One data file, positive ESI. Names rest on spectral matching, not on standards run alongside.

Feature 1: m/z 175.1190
- 60.0561 : 73%
- 70.0655 : 95% [C4H8N+]
- 72.0811 : 6% [C4H10N+]
- 112.0870 : 9% [C5H10N3+]
- 114.1027 : 2% [C5H12N3+]
- 115.0866 : 2% [C5H11N2O+]
- 116.0707 : 74% [C5H10NO2+ (*CCCC(N)C(=O)O)]
- 130.0976 : 27% [C5H12N3O+]
- 157.1085 : 6% [C6H13N4O+]
- 158.0926 : 26% [C6H12N3O2+]
- 175.1191 : 100% [C6H15N4O2+ precursor]
Result: C6H14N4O2, seen as [M+H]+. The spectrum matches Arginine, N=C(N)NCCCC(N)C(=O)O (MSI level 2). Retention time: 15 s.

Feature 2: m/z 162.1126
- 60.0812 : 20% [C3H10N+]
- 85.0285 : 5% [C4H5O2+]
- 102.0914 : 6% [C5H12NO+]
- 103.0390 : 26% [C4H7O3+]
- 162.1125 : 100% [C7H16NO3+ precursor]
Result: Ion formula C7H16NO3+; adduct and structure open. Retention time: 16 s.

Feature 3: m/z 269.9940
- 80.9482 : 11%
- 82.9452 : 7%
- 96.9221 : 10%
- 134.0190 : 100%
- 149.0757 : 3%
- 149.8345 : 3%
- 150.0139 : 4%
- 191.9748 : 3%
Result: No annotation. Retention time: 17 s.

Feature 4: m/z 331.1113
- 80.9481 : 37%
- 82.9451 : 25%
- 96.9219 : 38%
- 98.9192 : 10%
- 143.0317 : 31% [C4H8NaO4+]
- 149.0688 : 29% [C6H10N2NaO+]
- 193.0586 : 13% [C7H10N2NaO3+]
- 194.0426 : 14% [C7H9NNaO4+]
- 204.0838 : 14% [C6H15NNaO5+]
- 211.0694 : 80% [C7H12N2NaO4+]
- 211.1054 : 100% [C8H16N2NaO3+]
- 269.1113 : 12% [C10H18N2NaO5+]
- 287.1217 : 41% [C10H20N2NaO6+]
- 331.1113 : 36% [C11H20N2NaO8+ precursor]
Result: Ion C11H20N2NaO8+, likely [M+Na]+ of C11H20N2O8; structure open. Retention time: 18 s.
Candidates for C11H20N2O8 [M+Na]+, with the chance of each: NC(=O)CCC(NC(C=O)C(O)C(O)C(O)CO)C(=O)O (in silico): 0.14 | NC(CCC(=O)NC(C=O)C(O)C(O)C(O)CO)C(=O)O: 0.04 | something else: 0.82

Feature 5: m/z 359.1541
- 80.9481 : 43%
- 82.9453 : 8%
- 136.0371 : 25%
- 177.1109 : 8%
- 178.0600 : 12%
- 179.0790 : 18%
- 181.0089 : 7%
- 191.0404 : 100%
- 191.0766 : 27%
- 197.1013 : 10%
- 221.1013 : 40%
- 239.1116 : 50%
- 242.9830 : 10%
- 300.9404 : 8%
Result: Not annotated. Retention time: 19 s.

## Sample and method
Source: Homo sapiens
Acquired on: Q Exactive
Treatment: Rox diet
Material: blood serum
Clinical group: rheumatoid arthritis
Time: 14 days after diet start
Data set: Pilot Data - Human Rheumatoid arthritis
